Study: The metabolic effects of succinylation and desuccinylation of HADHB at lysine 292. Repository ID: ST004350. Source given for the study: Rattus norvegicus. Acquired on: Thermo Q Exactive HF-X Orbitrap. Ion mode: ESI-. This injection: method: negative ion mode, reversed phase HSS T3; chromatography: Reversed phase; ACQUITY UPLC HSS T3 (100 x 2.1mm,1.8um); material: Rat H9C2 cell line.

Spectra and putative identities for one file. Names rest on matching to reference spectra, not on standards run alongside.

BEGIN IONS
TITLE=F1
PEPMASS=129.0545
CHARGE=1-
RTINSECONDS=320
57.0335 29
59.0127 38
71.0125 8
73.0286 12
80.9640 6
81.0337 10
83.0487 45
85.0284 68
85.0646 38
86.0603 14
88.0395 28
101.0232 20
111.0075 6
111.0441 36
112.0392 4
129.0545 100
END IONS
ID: Ion formula C6H9O3-; adduct and structure open. (p = 1.00).
Peak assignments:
  129.0545 = C6H9O3- (precursor)
  111.0441 = C6H7O2-
  101.0232 = C4H5O3-
  85.0646 = C5H9O-
  85.0284 = C4H5O2-
  83.0487 = C5H7O-
  81.0337 = C5H5O-
  73.0286 = C3H5O2-
  71.0125 = C3H3O2-
  59.0127 = C2H3O2-
  57.0335 = C3H5O-

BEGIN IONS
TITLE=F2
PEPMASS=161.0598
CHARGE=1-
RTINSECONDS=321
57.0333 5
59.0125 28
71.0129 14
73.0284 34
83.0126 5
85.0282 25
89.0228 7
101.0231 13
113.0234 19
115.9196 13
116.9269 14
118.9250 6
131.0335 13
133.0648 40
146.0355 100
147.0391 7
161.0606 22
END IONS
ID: Ion C10H9O2-, likely [M-H]- of C10H10O2; structure open. (p = 0.93).
Peak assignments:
  161.0606 = C10H9O2- (precursor)
  146.0355 = C9H6O2-•
  133.0648 = C9H9O-
  85.0282 = C4H5O2-
  83.0126 = C4H3O2-
  73.0284 = C3H5O2-
  71.0129 = C3H3O2-
  59.0125 = C2H3O2-
  57.0333 = C3H5O-

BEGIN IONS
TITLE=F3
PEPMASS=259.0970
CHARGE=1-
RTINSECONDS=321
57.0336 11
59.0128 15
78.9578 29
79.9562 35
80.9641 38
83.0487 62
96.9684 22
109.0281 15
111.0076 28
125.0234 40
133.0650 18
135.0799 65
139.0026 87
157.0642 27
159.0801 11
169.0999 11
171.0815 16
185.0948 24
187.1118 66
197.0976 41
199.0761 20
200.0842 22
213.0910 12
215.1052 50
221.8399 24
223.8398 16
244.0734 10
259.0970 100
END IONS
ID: Ion formula C15H15O4-; adduct and structure open. (p = 1.00).
Peak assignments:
  259.0970 = C15H15O4- (precursor)
  215.1052 = C14H15O2-
  213.0910 = C14H13O2-
  187.1118 = C13H15O-
  185.0948 = C13H13O-
  169.0999 = C13H13-
  159.0801 = C11H11O-
  157.0642 = C11H9O-
  135.0799 = C9H11O-
  133.0650 = C9H9O-
  125.0234 = C6H5O3-
  111.0076 = C5H3O3-
  109.0281 = C6H5O2-
  83.0487 = C5H7O-
  59.0128 = C2H3O2-
  57.0336 = C3H5O-

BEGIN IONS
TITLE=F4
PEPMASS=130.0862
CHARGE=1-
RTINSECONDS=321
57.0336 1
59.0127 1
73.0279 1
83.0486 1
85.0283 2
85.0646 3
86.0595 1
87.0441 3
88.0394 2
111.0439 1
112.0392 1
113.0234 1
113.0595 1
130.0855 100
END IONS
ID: Ion formula C6H12NO2-; adduct and structure open. (p = 1.00).
Peak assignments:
  130.0855 = C6H12NO2- (precursor)
  113.0595 = C6H9O2-
  88.0394 = C3H6NO2-
  87.0441 = C4H7O2-
  86.0595 = C4H8NO-
  85.0646 = C5H9O-
  85.0283 = C4H5O2-
  83.0486 = C5H7O-
  73.0279 = C3H5O2-
  59.0127 = C2H3O2-
  57.0336 = C3H5O-

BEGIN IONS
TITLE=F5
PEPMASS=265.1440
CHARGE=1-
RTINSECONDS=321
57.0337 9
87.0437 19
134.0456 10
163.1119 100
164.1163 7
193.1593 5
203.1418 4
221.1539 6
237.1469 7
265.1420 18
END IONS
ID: Ion C15H21O4-, likely [M-H]- of C15H22O4; structure open. Class: Prenol lipids. (p = 0.99).
Peak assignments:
  265.1420 = C15H21O4- (precursor)
  237.1469 = C14H21O3-
  221.1539 = C14H21O2-
  203.1418 = C14H19O-
  163.1119 = C11H15O-
  87.0437 = C4H7O2-
  57.0337 = C3H5O-

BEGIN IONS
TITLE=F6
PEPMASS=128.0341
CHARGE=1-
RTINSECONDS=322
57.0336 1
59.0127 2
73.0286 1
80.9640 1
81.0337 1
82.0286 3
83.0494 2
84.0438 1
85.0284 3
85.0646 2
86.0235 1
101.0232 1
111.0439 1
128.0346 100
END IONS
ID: Ion formula C5H6NO3-; adduct and structure open. (p = 1.00).
Peak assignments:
  128.0346 = C5H6NO3- (precursor)
  101.0232 = C4H5O3-
  86.0235 = C3H4NO2-
  85.0284 = C4H5O2-
  84.0438 = C4H6NO-
  82.0286 = C4H4NO-
  73.0286 = C3H5O2-
  59.0127 = C2H3O2-
  57.0336 = C3H5O-

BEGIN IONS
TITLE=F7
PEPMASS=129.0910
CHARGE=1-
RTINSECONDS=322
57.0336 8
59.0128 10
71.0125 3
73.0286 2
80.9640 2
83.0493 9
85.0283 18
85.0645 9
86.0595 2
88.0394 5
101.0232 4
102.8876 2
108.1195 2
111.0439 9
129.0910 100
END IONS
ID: Ion C7H13O2-, likely [M-H]- of C7H14O2; structure open. Class: Fatty Acyls. (p = 0.97).
Peak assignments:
  129.0910 = C7H13O2- (precursor)
  85.0645 = C5H9O-
  85.0283 = C4H5O2-
  83.0493 = C5H7O-
  73.0286 = C3H5O2-
  71.0125 = C3H3O2-
  59.0128 = C2H3O2-
  57.0336 = C3H5O-

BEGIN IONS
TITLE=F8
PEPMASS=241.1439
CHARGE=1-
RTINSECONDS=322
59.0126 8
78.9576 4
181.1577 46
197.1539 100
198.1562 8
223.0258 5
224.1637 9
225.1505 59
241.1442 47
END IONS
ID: Ion C13H21O4-, likely [M-H]- of C13H22O4; structure open. (p = 0.94).
Peak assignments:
  241.1442 = C13H21O4- (precursor)
  197.1539 = C12H21O2-
  59.0126 = C2H3O2-

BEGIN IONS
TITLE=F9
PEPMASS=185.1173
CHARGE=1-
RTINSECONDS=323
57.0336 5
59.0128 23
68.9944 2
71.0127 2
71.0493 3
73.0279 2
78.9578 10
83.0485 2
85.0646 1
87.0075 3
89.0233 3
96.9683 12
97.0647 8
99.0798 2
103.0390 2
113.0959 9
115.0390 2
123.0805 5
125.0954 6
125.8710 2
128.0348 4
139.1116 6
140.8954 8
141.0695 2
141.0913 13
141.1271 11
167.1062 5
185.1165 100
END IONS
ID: Ion formula C10H17O3-; adduct and structure open. (p = 1.00).
Peak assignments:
  185.1165 = C10H17O3- (precursor)
  167.1062 = C10H15O2-
  141.1271 = C9H17O-
  141.0913 = C8H13O2-
  139.1116 = C9H15O-
  125.0954 = C8H13O-
  123.0805 = C8H11O-
  115.0390 = C5H7O3-
  113.0959 = C7H13O-
  103.0390 = C4H7O3-
  99.0798 = C6H11O-
  97.0647 = C6H9O-
  89.0233 = C3H5O3-
  87.0075 = C3H3O3-
  85.0646 = C5H9O-
  83.0485 = C5H7O-
  73.0279 = C3H5O2-
  71.0493 = C4H7O-
  71.0127 = C3H3O2-
  59.0128 = C2H3O2-
  57.0336 = C3H5O-

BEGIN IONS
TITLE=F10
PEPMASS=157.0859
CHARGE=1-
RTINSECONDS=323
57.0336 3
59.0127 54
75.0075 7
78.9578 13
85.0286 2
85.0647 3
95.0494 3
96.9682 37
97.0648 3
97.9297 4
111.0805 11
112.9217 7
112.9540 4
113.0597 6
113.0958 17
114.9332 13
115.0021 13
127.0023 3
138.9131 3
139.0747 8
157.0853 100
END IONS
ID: Ion formula C8H13O3-; adduct and structure open. (p = 0.97).
Peak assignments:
  157.0853 = C8H13O3- (precursor)
  139.0747 = C8H11O2-
  113.0958 = C7H13O-
  113.0597 = C6H9O2-
  111.0805 = C7H11O-
  97.0648 = C6H9O-
  95.0494 = C6H7O-
  85.0647 = C5H9O-
  85.0286 = C4H5O2-
  75.0075 = C2H3O3-
  59.0127 = C2H3O2-
  57.0336 = C3H5O-

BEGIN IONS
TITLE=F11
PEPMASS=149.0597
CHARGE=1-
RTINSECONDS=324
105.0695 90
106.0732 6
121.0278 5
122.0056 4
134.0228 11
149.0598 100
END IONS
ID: Ion C9H9O2-, likely [M-H]- of C9H10O2; structure open. (p = 1.00).
Possible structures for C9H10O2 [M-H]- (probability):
  Hydrocinnamic acid, O=C(O)CCc1ccccc1, p=0.21
  4-ethylbenzoic-acid, CCc1ccc(C(=O)O)cc1, p=0.04
  3-Methylphenylacetic acid, Cc1cccc(CC(=O)O)c1, p=0.04
  not listed, p=0.71
Peak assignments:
  149.0598 = C9H9O2- (precursor)
  121.0278 = C7H5O2-
  105.0695 = C8H9-

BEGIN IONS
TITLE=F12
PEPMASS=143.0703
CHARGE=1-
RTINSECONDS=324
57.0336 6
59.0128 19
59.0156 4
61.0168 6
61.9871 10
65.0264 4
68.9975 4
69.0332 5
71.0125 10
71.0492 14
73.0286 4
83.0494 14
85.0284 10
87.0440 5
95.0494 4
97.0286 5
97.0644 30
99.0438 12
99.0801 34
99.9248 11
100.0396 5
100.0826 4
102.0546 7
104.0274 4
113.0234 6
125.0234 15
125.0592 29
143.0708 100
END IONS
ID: Ion formula C7H11O3-; adduct and structure open. (p = 1.00).
Peak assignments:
  143.0708 = C7H11O3- (precursor)
  125.0592 = C7H9O2-
  113.0234 = C5H5O3-
  99.0801 = C6H11O-
  99.0438 = C5H7O2-
  97.0644 = C6H9O-
  97.0286 = C5H5O2-
  95.0494 = C6H7O-
  87.0440 = C4H7O2-
  85.0284 = C4H5O2-
  83.0494 = C5H7O-
  73.0286 = C3H5O2-
  71.0492 = C4H7O-
  71.0125 = C3H3O2-
  69.0332 = C4H5O-
  68.9975 = C3HO2-
  59.0128 = C2H3O2-
  57.0336 = C3H5O-

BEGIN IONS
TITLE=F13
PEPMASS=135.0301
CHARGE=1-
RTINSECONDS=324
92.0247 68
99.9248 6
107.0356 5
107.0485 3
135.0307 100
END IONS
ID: C5H4N4O, seen as [M-H]-. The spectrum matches Hypoxanthine, Oc1ncnc2[nH]cnc12 (MSI level 2). A positional isomer or stereoisomer could give the same spectrum. Class: Organoheterocyclic compounds > Imidazopyrimidines.
Peak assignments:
  135.0307 = C5H3N4O- (precursor)
  107.0356 = C4H3N4-
  92.0247 = C4H2N3-

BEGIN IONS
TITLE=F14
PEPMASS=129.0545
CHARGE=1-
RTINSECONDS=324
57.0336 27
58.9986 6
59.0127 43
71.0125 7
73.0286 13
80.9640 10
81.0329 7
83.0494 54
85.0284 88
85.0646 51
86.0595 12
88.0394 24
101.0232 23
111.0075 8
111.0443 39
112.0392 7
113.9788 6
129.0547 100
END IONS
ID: Ion formula C6H9O3-; adduct and structure open. (p = 1.00).
Peak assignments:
  129.0547 = C6H9O3- (precursor)
  111.0443 = C6H7O2-
  101.0232 = C4H5O3-
  85.0646 = C5H9O-
  85.0284 = C4H5O2-
  83.0494 = C5H7O-
  81.0329 = C5H5O-
  73.0286 = C3H5O2-
  71.0125 = C3H3O2-
  59.0127 = C2H3O2-
  57.0336 = C3H5O-

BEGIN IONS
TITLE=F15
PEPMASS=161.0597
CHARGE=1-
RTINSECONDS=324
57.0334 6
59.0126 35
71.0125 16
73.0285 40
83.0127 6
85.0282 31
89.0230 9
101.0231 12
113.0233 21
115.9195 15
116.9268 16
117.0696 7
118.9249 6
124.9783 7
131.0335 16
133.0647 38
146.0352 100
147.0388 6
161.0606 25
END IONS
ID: Ion C10H9O2-, likely [M-H]- of C10H10O2; structure open. (p = 0.92).
Peak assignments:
  161.0606 = C10H9O2- (precursor)
  146.0352 = C9H6O2-•
  133.0647 = C9H9O-
  117.0696 = C9H9-
  85.0282 = C4H5O2-
  83.0127 = C4H3O2-
  73.0285 = C3H5O2-
  71.0125 = C3H3O2-
  59.0126 = C2H3O2-
  57.0334 = C3H5O-

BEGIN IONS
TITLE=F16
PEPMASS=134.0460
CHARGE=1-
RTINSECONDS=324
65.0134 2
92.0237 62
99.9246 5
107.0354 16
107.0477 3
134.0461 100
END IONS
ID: Level 3: C5H5N5 | [M-H]- | Adenine or isomer | Nc1ncnc2nc[nH]c12. Class: Organoheterocyclic compounds > Imidazopyrimidines.
Peak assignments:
  134.0461 = C5H4N5- (precursor)
  107.0354 = C4H3N4-
  92.0237 = C4H2N3-
  65.0134 = C3HN2-

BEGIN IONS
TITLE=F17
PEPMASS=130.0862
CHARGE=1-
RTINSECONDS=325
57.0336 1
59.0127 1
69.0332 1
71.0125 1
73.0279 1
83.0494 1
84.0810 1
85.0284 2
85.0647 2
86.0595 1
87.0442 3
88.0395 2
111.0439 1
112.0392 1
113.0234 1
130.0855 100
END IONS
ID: Ion formula C6H12NO2-; adduct and structure open. (p = 1.00).
Peak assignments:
  130.0855 = C6H12NO2- (precursor)
  88.0395 = C3H6NO2-
  87.0442 = C4H7O2-
  86.0595 = C4H8NO-
  85.0647 = C5H9O-
  85.0284 = C4H5O2-
  84.0810 = C5H10N-
  83.0494 = C5H7O-
  73.0279 = C3H5O2-
  71.0125 = C3H3O2-
  69.0332 = C4H5O-
  59.0127 = C2H3O2-
  57.0336 = C3H5O-

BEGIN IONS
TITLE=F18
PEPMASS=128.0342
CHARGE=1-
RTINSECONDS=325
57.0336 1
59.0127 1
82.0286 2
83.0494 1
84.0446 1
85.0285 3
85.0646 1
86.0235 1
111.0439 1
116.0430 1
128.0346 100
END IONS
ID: Ion formula C5H6NO3-; adduct and structure open. (p = 1.00).
Peak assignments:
  128.0346 = C5H6NO3- (precursor)
  86.0235 = C3H4NO2-
  85.0285 = C4H5O2-
  84.0446 = C4H6NO-
  82.0286 = C4H4NO-
  59.0127 = C2H3O2-
  57.0336 = C3H5O-

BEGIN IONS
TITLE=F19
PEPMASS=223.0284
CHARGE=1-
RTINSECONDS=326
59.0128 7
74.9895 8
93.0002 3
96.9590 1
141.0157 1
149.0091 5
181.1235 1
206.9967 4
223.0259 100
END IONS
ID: Formula only (level 4): ion C8H7N4O2S-; adduct uncertain.
Peak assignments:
  223.0259 = C8H7N4O2S- (precursor)
  74.9895 = C2H3OS-
  59.0128 = C2H3O2-

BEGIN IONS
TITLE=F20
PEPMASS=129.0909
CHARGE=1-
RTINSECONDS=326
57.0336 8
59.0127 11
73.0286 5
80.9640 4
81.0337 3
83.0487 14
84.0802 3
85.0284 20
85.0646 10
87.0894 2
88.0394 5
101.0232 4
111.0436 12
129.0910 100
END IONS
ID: Ion C7H13O2-, likely [M-H]- of C7H14O2; structure open. Class: Fatty Acyls. (p = 0.96).
Peak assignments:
  129.0910 = C7H13O2- (precursor)
  85.0646 = C5H9O-
  85.0284 = C4H5O2-
  83.0487 = C5H7O-
  81.0337 = C5H5O-
  73.0286 = C3H5O2-
  59.0127 = C2H3O2-
  57.0336 = C3H5O-
